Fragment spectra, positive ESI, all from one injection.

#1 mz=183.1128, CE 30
44.049:3 69.070:16[C5H9+] 70.065:19[C4H8N+] 86.096:100[C5H12N+ loss of C4H3NO2] 97.076:7[C5H9N2+ loss of C4H6O2] 97.969:31 110.071:65 113.964:11 116.071:22[C5H10NO2+ loss of C4H5N] 138.066:7 141.959:19 156.077:10 159.969:2 166.061:4 183.113:13[C9H15N2O2+ (precursor)]
Annotation?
The ion is C9H15N2O2+. This ion alone may not settle the call. Retention time: 1.8 min.

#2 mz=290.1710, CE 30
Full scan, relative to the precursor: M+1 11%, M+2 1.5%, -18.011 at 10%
69.070:2[C5H9+] 70.065:3[C4H8N+] 74.060:2 86.096:100[C5H12N+] 120.065:8 143.118:6[C7H15N2O+] 159.076:32[C6H11N2O3+] 171.112:11[C8H15N2O2+] 177.087:10[C6H13N2O4+] 272.161:5[C12H22N3O4+ loss of H2O]
Which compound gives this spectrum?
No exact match. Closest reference: Leu-Glu, CC(C)CC(N)C(=O)NC(CCC(=O)O)C(=O)O ([M+H]+ 261.1445), shifted by +29.0265 (+CH3N). 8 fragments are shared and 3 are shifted. Likely C12H23N3O5, observed as [M+H]+. The link is tentative. Retention time: 1.8 min.

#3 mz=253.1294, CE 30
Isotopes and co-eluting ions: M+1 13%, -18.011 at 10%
70.065:4 110.071:100[C5H8N3+] 116.071:12[C5H10NO2+] 138.066:6[C6H8N3O+] 156.077:17[C6H10N3O2+ loss of C5H7NO] 235.119:59[C11H15N4O2+ loss of H2O] 253.129:8[C11H17N4O3+ (precursor)]
What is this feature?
The ion is C11H17N4O3+. Likely class: Carboxylic acids and derivatives. Retention time: 1.8 min.

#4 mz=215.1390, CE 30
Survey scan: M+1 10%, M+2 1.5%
70.065:8[C4H8N+ pyrrolinium (proline/pyrrolidine immonium)] 72.081:54[C4H10N+ valine immonium] 116.071:100[C5H10NO2+ from *N1CCCC1C(=O)O] 215.139:9[C10H19N2O3+ (precursor)]
Best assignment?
Level 2: Valylproline | C10H18N2O3 | [M+H]+ | CC(C)C(N)C(=O)N1CCCC1C(=O)O. Compound class: Organic acids and derivatives / Carboxylic acids and derivatives. Retention time: 1.7 min.

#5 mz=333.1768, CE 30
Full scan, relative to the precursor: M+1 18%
60.044:4 70.065:15[C4H8N+] 72.081:3 84.081:3 86.060:5[C4H8NO+] 86.096:100[C5H12N+] 87.056:2 110.072:3 115.050:3 120.080:2 129.102:5[C6H13N2O+] 143.118:7[C7H15N2O+] 163.071:3 173.128:16[C8H17N2O2+] 201.123:5[C9H17N2O3+] 212.924:2 219.134:3 228.134:3 267.133:6 272.088:5 281.091:3 315.163:2
Best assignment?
Likely formula C13H24N4O6 ([M+H]+, ion C13H25N4O6+). Retention time: 1.7 min.

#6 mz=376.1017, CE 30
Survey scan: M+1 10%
70.065:2 84.081:4 86.096:3 97.028:4[C5H5O2+] 98.984:3[H4O4P+] 115.039:2[C5H7O3+] 127.015:5[C2H8O4P+] 129.102:5 136.062:100[C5H6N5+] 193.026:3[C6H10O5P+] 241.047:6[C7H14O7P+]
Identity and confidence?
Level 3: related to the [M+H]+ ion of 3'-AMP, Nc1ncnc2c1ncn2C1OC(CO)C(OP(=O)(O)O)C1O, with +C2H4 (+28.0313 Da). 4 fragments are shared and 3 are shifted. Likely C12H18N5O7P, observed as [M+H]+. Treat the relationship as a lead only. Retention time: 1.8 min.

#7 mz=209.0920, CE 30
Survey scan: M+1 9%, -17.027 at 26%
70.029:5 70.065:8 74.024:19[C2H4NO2+] 84.081:3 86.096:10 88.039:5[C3H6NO2+] 94.065:100[C6H8N+ from *c1ccccc1N] 99.008:10[C4H3O3+] 110.071:3 118.065:6[C8H8N+ loss of C2H5NO3] 120.044:22[C7H6NO+ from *C(=O)c1ccccc1N] 129.102:5 136.076:54[C8H10NO+ from *CC(=O)c1ccccc1N] 146.060:51[C9H8NO+ loss of CH5NO2] 150.055:29[C8H8NO2+ loss of C2H5NO] 156.076:6 163.086:13[C9H11N2O+ loss of CH2O2] 164.070:10[C9H10NO2+ loss of CH3NO] 174.055:31[C10H8NO2+ loss of H2O + NH3] 192.043:3 192.065:66[C10H10NO3+ loss of NH3] 209.091:7[C10H13N2O3+ (precursor)]
What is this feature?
Kynurenine, C10H12N2O3, [M+H]+, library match (level 2). SMILES Nc1ccccc1C(=O)CC(N)C(=O)O. Belongs to Organic oxygen compounds / Organooxygen compounds. Retention time: 1.9 min.

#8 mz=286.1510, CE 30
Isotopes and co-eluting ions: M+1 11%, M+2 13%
60.056:6 70.065:49[C4H8N+] 72.081:27[C4H10N+] 84.044:6[C4H6NO+] 84.081:8[C5H10N+] 86.096:22[C5H12N+] 112.087:32[C5H10N3+] 113.071:7[C5H9N2O+] 118.086:8[C5H12NO2+] 129.102:6[C6H13N2O+] 140.082:6[C6H10N3O+] 157.109:20[C6H13N4O+] 181.097:16[C9H13N2O2+] 183.113:5[C9H15N2O2+] 199.107:15[C9H15N2O3+ loss of C2H5N3O] 209.091:22[C10H13N2O3+ loss of CH7N3O] 227.103:43[C10H15N2O4+ loss of CH5N3] 241.130:31[C10H17N4O3+ loss of CH3NO] 251.113:5[C11H15N4O3+ loss of H2O + NH3] 258.156:100[C10H20N5O3+ loss of CO] 269.124:15[C11H17N4O4+ loss of NH3] 286.151:90[C11H20N5O4+ (precursor)]
Identity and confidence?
Likely formula C11H19N5O4 ([M+H]+, ion C11H20N5O4+). Retention time: 1.8 min.
Ranked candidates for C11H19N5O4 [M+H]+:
- cyclo(L-arginyl-glutamyl), N=C(N)NCCCC1NC(=O)C(CCC(=O)O)NC1=O, p=41%
- NC(N)=NCCCC(N)C(=O)OC(=O)C1CCC(=O)N1, p=3%
- CC1OC(=O)C(CCCNC(=N)N)NC(=O)CNC1=O (in silico), p=3%
- other, p=53%

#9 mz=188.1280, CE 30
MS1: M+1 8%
59.049:17[C3H7O+] 69.070:4[C5H9+] 72.081:3 73.052:35 74.060:3 75.044:5[C3H7O2+] 84.081:14[C5H10N+] 86.060:21[C4H8NO+] 86.096:54[C5H12N+] 87.100:3 95.085:3 100.039:2 128.107:8[C7H14NO+ loss of C2H4O2] 129.102:10 132.065:34[C5H10NO3+ loss of C4H8] 142.123:100[C8H16NO+ loss of CH2O2] 146.933:2 147.113:2 160.133:12[C8H18NO2+ loss of CO] 163.941:3 164.941:4 188.128:22[C9H18NO3+ (precursor)]
What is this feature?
The ion is C9H18NO3+. Likely class: Carboxylic acids and derivatives. Retention time: 1.8 min.
Ranked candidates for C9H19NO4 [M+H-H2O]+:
- CC(C)CC(NC(C)C(O)O)C(=O)O, p=15%
- CCC(C)C(NC(C)C(O)O)C(=O)O, p=3%
- other, p=82%

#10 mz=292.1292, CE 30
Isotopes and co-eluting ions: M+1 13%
70.065:10[C4H8N+] 72.081:5[C4H10N+] 84.044:16[C4H6NO+] 84.081:5[C5H10N+] 86.096:18[C5H12N+] 87.100:3 107.049:63[C7H7O+] 110.071:4 129.102:6[C6H13N2O+] 136.076:100[C8H10NO+] 137.078:3 149.154:3 153.066:7[C7H9N2O2+] 156.077:3 163.141:2 169.060:3 182.082:7 202.086:9[C12H12NO2+ loss of C2H6N2O2] 226.946:2 247.108:100[C13H15N2O3+ loss of CH3NO] 275.103:46[C14H15N2O4+ loss of NH3]
What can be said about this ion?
The ion is C14H18N3O4+. Likely class: Carboxylic acids and derivatives. Retention time: 1.7 min.
Ranked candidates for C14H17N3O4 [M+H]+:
- NC(=O)CCC1NC(=O)C(Cc2ccc(O)cc2)NC1=O (in silico), p=12%
- other, p=88%

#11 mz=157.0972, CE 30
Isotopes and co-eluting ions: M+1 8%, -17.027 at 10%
53.939:3 55.054:4[C4H7+] 72.081:56[C4H10N+ loss of C3H3NO2] 74.938:2 75.055:3[C2H7N2O+ loss of C5H6O] 83.049:15[C5H7O+ loss of C2H6N2O] 84.081:12[C5H10N+ loss of C2H3NO2] 86.096:3[C5H12N+ loss of C2HNO2] 94.966:3 100.076:17[C5H10NO+ loss of C2H3NO] 101.034:2 101.107:2[C5H13N2+ loss of C2O2] 106.992:3 112.076:24[C6H10NO+ loss of CH3NO] 112.976:11 115.940:4 115.964:17 122.972:1 129.102:11[C6H13N2O+ loss of CO] 133.950:4 140.071:2 157.097:100[C7H13N2O2+ (precursor)]
Which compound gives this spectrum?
Likely formula C7H12N2O2 ([M+H]+, ion C7H13N2O2+). Retention time: 1.7 min.

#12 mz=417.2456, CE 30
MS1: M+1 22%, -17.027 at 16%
60.056:9 70.065:18[C4H8N+] 72.081:5[C4H10N+] 86.096:6[C5H12N+] 112.087:10[C5H10N3+] 129.102:7[C6H13N2O+] 140.082:4[C6H10N3O+] 145.060:4[C5H9N2O3+] 157.108:9[C6H13N4O+] 173.055:5[C6H9N2O4+] 199.108:5[C9H15N2O3+] 227.102:4[C10H15N2O4+] 231.097:4[C9H15N2O5+] 241.129:19[C10H17N4O3+] 243.134:5 269.124:6[C11H17N4O4+] 286.150:7[C11H20N5O4+] 287.135:15[C11H19N4O5+] 304.162:50[C11H22N5O5+] 399.198:4 400.219:23[C17H30N5O6+ loss of NH3] 417.246:100[C17H33N6O6+ (precursor)]
What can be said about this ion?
Likely formula C17H32N6O6 ([M+H]+, ion C17H33N6O6+). Retention time: 1.8 min.

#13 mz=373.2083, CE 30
70.065:77[C4H8N+] 72.081:8[C4H10N+] 84.044:4[C4H6NO+] 84.081:7[C5H10N+] 86.096:25[C5H12N+] 127.086:5[C6H11N2O+] 129.102:6[C6H13N2O+] 143.118:4[C7H15N2O+] 147.113:5[C6H15N2O2+] 155.082:11[C7H11N2O2+] 166.053:4 171.113:6[C8H15N2O2+] 181.098:3 183.149:100[C10H19N2O+] 183.170:3 199.180:3 203.102:12[C8H15N2O4+] 211.144:25[C11H19N2O2+] 258.145:4[C11H20N3O4+] 268.164:3 276.154:8 373.210:3[C16H29N4O6+ (precursor)]
What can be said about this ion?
Likely formula C16H28N4O6 ([M+H]+, ion C16H29N4O6+). Retention time: 1.8 min.
Ranked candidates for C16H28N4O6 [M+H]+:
- CCC(C)C(NC(=O)C1CCCN1)C(=O)NCC(=O)NC(CO)C(=O)O (in silico), p=11%
- CC(C)CC(NC(=O)C1CCCN1)C(=O)NCC(=O)NC(CO)C(=O)O (in silico), p=3%
- other, p=86%

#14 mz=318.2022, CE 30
72.081:29[C4H10N+] 84.044:3 86.096:100[C5H12N+] 102.055:22[C4H8NO2+] 118.086:6[C5H12NO2+] 130.050:3 143.118:4 148.060:6[C5H10NO4+] 155.081:14[C7H11N2O2+] 171.112:3 173.092:63[C7H13N2O3+] 183.113:5[C9H15N2O2+] 185.165:59[C10H21N2O+] 187.072:2 187.106:2 201.087:21[C8H13N2O4+] 205.082:11[C7H13N2O5+] 205.118:9[C8H17N2O4+] 213.160:10[C11H21N2O2+] 229.118:14[C10H17N2O4+ loss of C4H11NO]
Identity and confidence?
Likely formula C14H27N3O5 ([M+H]+, ion C14H28N3O5+). Retention time: 1.9 min.

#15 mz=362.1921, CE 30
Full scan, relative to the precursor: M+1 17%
70.065:10[C4H8N+] 74.060:4 86.096:15[C5H12N+] 101.071:6[C4H9N2O+] 120.065:2 142.122:3 143.118:3 148.060:5[C5H10NO4+] 187.144:100[C9H19N2O2+] 188.147:2 215.139:10[C10H19N2O3+] 261.147:3
Annotation?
Likely formula C15H27N3O7 ([M+H]+, ion C15H28N3O7+). Retention time: 1.9 min.

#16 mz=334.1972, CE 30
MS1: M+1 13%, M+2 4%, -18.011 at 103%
70.065:5[C4H8N+] 72.081:2 74.060:5[C3H8NO+] 84.081:3 86.060:2 86.096:17[C5H12N+] 101.071:6[C4H9N2O+] 120.065:2 142.123:2 143.118:4 173.128:10[C8H17N2O2+] 187.144:100[C9H19N2O2+] 201.124:7[C9H17N2O3+] 215.139:9[C10H19N2O3+]
Which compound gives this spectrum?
Likely formula C14H27N3O6 ([M+H]+, ion C14H28N3O6+). Likely class: Polypeptides. Retention time: 1.9 min.
Ranked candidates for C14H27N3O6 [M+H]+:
- Thr-Leu-Thr, CC(C)CC(NC(=O)C(N)C(C)O)C(=O)NC(C(=O)O)C(C)O, p=19%
- Thr-Ile-Thr, CCC(C)C(NC(=O)C(N)C(C)O)C(=O)NC(C(=O)O)C(C)O, p=11%
- other, p=70%

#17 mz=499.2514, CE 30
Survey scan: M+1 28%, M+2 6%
70.065:65[C4H8N+] 120.065:3 127.087:57[C6H11N2O+] 155.081:79[C7H11N2O2+] 169.096:4[C8H13N2O2+] 187.071:3 198.123:4[C9H16N3O2+] 199.108:9[C9H15N2O3+] 208.108:13[C10H14N3O2+] 212.103:12[C9H14N3O3+] 217.091:4 217.118:100[C9H17N2O4+] 226.119:20[C10H16N3O3+] 238.119:6[C11H16N3O3+] 255.145:9[C11H19N4O3+] 256.129:34[C11H18N3O4+] 274.140:34[C11H20N3O5+] 283.140:25[C12H19N4O4+] 380.192:5[C17H26N5O5+] 442.226:10 481.240:5[C21H33N6O7+ loss of H2O] 499.249:22[C21H35N6O8+ (precursor)]
Identity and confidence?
Likely formula C21H34N6O8 ([M+H]+, ion C21H35N6O8+). Likely class: Polypeptides. Retention time: 1.7 min.
Ranked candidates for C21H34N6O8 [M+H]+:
- CC(NC(=O)C1CCCN1C(=O)CN)C(=O)NCC(=O)N1CCCC1C(=O)NC(C(=O)O)C(C)O (in silico), p=11%
- other, p=89%

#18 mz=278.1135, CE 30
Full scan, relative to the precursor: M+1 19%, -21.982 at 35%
70.065:19[C4H8N+] 72.081:16[C4H10N+] 74.060:4 84.044:4[C4H6NO+] 84.081:6[C5H10N+] 85.040:10[C3H5N2O+] 86.096:8[C5H12N+] 101.071:8[C4H9N2O+] 107.049:8[C7H7O+] 110.071:2 113.071:3 129.102:7 136.075:2 146.060:10[C9H8NO+] 155.080:2 163.086:15[C9H11N2O+] 174.055:5[C10H8NO2+] 175.119:3 191.081:47[C10H11N2O2+ loss of C3H5NO2] 219.076:34[C11H11N2O3+ loss of C2H5NO] 261.087:100[C13H13N2O4+ loss of NH3] 262.091:3
Annotation?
Likely formula C13H15N3O4 ([M+H]+, ion C13H16N3O4+). Retention time: 1.9 min.
Ranked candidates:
- NC(=O)CC1NC(=O)C(Cc2ccc(O)cc2)NC1=O as [M+H]+ (in silico), p=20%
- CC(=O)N1CC(=O)NC(=Cc2ccc(O)cc2)C1=O as [M+NH4]+, p=4%
- other, p=76%

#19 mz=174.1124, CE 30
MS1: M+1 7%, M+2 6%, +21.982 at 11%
44.049:6[C2H6N+] 70.065:2 72.044:4[C3H6NO+] 86.096:5[C5H12N+ loss of C3H4O3] 87.044:4[C4H7O2+ loss of C4H9NO] 100.112:3 118.050:4 128.107:100[C7H14NO+ loss of CH2O2] 133.927:11 146.118:3 174.112:8[C8H16NO3+ (precursor)]
Identity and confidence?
The ion is C8H16NO3+. Likely class: Carboxylic acids and derivatives. Retention time: 1.8 min.
Ranked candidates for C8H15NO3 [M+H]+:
- CC(C)CC(NCC=O)C(=O)O (in silico), p=14%
- other, p=86%

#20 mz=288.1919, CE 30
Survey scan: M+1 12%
55.054:2 70.029:7[C3H4NO+] 70.065:8[C4H8N+] 72.081:100[C4H10N+] 74.024:2 74.060:2 84.044:2 84.081:4[C5H10N+] 86.060:4 86.096:12[C5H12N+] 113.964:3 129.102:4[C6H13N2O+] 143.119:2 171.149:80[C9H19N2O+] 175.120:7 189.123:16[C8H17N2O3+ loss of C5H9NO] 199.144:16[C10H19N2O2+ loss of C3H7NO2] 229.154:2 271.177:3
Annotation?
Likely formula C13H25N3O4 ([M+H]+, ion C13H26N3O4+). Retention time: 1.8 min.
Ranked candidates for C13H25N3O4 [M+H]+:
- Val-Val-Ala, CC(NC(=O)C(NC(=O)C(N)C(C)C)C(C)C)C(=O)O, p=27%
- Val-Ala-Val, CC(NC(=O)C(N)C(C)C)C(=O)NC(C(=O)O)C(C)C, p=7%
- other, p=66%

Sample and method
Sample origin: Lacticaseibacillus casei
Acquired on: Thermo Orbitrap Exploris 120
Dose: 1.5 mM
Time: 2 hours
Medium: MRS
Material: bacterial cells
Method: positive ion mode, reversed phase
Genotype: evolved strain
Treatment: hydrogen peroxide oxidative stress
Study: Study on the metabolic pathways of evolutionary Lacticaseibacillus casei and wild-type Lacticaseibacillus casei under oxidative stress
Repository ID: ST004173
